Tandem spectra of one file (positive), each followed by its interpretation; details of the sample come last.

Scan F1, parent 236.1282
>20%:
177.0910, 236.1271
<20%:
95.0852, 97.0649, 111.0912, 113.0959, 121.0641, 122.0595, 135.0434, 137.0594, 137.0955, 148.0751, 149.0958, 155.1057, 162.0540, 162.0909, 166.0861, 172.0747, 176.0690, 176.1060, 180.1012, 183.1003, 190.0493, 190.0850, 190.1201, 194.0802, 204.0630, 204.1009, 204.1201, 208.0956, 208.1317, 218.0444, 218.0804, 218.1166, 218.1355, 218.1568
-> The ion is C13H18NO3+. (p = 0.98). tR 216 s.
Annotated peaks: 95.0852: C7H11+; 97.0649: C6H9O+; 113.0959: C7H13O+; 121.0641: C8H9O+; 122.0595: C7H8NO+; 135.0434: C8H7O2+; 137.0594: C8H9O2+ loss of C5H9NO; 137.0955: C9H13O+ loss of C4H5NO2; 148.0751: C9H10NO+ loss of C4H8O2; 149.0958: C10H13O+ loss of C3H5NO2; 155.1057: C9H15O2+ loss of C4H3NO; 162.0540: C9H8NO2+ loss of C4H10O; 162.0909: C10H12NO+ loss of C3H6O2; 166.0861: C9H12NO2+ loss of C4H6O; 172.0747: C11H10NO+ loss of C2H8O2; 176.1060: C11H14NO+ loss of C2H4O2; 177.0910: C11H13O2+ loss of C2H5NO; 180.1012: C10H14NO2+ loss of C3H4O; 194.0802: C10H12NO3+ loss of C3H6; 204.1009: C12H14NO2+ loss of CH4O; 218.1166: C13H16NO2+ loss of H2O; 236.1271: C13H18NO3+ (precursor)

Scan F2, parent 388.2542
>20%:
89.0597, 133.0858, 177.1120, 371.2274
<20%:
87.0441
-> Best structure, with high confidence: Octaethylene glycol, OCCOCCOCCOCCOCCOCCOCCOCCO (C16H34O9, [M+NH4]+). (p = 0.91). tR 218 s.
Chance of each structure for C16H34O9 [M+NH4]+: Octaethylene glycol, OCCOCCOCCOCCOCCOCCOCCOCCO, p=91%; none of these, p=9%
Annotated peaks: 87.0441: C4H7O2+; 89.0597: C4H9O2+; 177.1120: C8H17O4+; 371.2274: C16H35O9+ loss of NH3

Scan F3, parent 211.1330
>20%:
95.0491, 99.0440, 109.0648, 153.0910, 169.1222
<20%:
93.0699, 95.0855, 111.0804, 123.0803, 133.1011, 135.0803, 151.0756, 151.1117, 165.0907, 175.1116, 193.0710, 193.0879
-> The ion is C12H19O3+. (p = 1.00). tR 219 s.
Annotated peaks: 93.0699: C7H9+; 95.0491: C6H7O+; 95.0855: C7H11+; 99.0440: C5H7O2+; 109.0648: C7H9O+; 111.0804: C7H11O+; 151.0756: C9H11O2+ loss of C3H8O; 151.1117: C10H15O+ loss of C2H4O2; 153.0910: C9H13O2+ loss of C3H6O; 165.0907: C10H13O2+ loss of C2H6O; 169.1222: C10H17O2+ loss of C2H2O; 175.1116: C12H15O+ loss of 2 H2O

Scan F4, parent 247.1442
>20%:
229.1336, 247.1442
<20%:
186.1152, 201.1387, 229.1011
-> The ion is C14H19N2O2+. (p = 1.00). tR 220 s.
Annotated peaks: 201.1387: C13H17N2+ loss of CH2O2; 229.1336: C14H17N2O+ loss of H2O; 247.1442: C14H19N2O2+ (precursor)

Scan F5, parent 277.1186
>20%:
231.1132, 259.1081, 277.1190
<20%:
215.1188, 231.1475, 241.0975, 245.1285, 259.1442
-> Ion C14H17N2O4+, likely [M+H]+ of C14H16N2O4; structure open. (p = 0.70). tR 220 s.
Annotated peaks: 231.1132: C13H15N2O2+ loss of CH2O2; 241.0975: C14H13N2O2+ loss of 2 H2O; 259.1081: C14H15N2O3+ loss of H2O; 277.1190: C14H17N2O4+ (precursor)

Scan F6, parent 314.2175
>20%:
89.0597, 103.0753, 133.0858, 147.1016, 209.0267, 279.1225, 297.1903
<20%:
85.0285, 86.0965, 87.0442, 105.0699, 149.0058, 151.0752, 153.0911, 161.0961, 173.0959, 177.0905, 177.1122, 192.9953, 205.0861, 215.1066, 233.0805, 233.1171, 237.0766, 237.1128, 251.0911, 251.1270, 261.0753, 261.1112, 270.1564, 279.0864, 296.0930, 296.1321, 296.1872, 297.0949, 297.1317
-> Ion C13H32NO7+, likely [M+NH4]+ of C13H28O7; structure open. (p = 0.94). tR 223 s.
Chance of each structure for C13H28O7 [M+NH4]+: hexaethylene glycol monomethyl ether, COCCOCCOCCOCCOCCOCCO, p=46%; none of these, p=54%
Annotated peaks: 85.0285: C4H5O2+; 87.0442: C4H7O2+; 89.0597: C4H9O2+; 103.0753: C5H11O2+; 105.0699: C8H9+; 147.1016: C7H15O3+; 151.0752: C9H11O2+; 153.0911: C9H13O2+; 161.0961: C11H13O+; 297.1903: C13H29O7+ loss of NH3

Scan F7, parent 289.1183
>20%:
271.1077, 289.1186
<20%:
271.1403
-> Ion C15H17N2O4+, likely [M+H]+ of C15H16N2O4; structure open. (p = 0.92). tR 224 s.
Annotated peaks: 271.1077: C15H15N2O3+ loss of H2O; 289.1186: C15H17N2O4+ (precursor)

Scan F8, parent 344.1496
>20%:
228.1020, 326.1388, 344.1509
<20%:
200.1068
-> Tentative composition C19H22NO5+. (p = 0.53). tR 224 s.
Annotated peaks: 200.1068: C13H14NO+; 228.1020: C14H14NO2+; 326.1388: C19H20NO4+ loss of H2O; 344.1509: C19H22NO5+ (precursor)

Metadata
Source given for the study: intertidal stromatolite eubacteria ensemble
MS platform: Q Exactive
Study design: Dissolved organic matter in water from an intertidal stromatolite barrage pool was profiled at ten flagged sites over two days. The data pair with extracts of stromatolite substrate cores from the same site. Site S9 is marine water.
Sample metadata: setting: stromatolite barrage pool; material: pool water (dissolved organic matter); site: S8; method: C18 reverse phase, positive ESI, Q Exactive
Title: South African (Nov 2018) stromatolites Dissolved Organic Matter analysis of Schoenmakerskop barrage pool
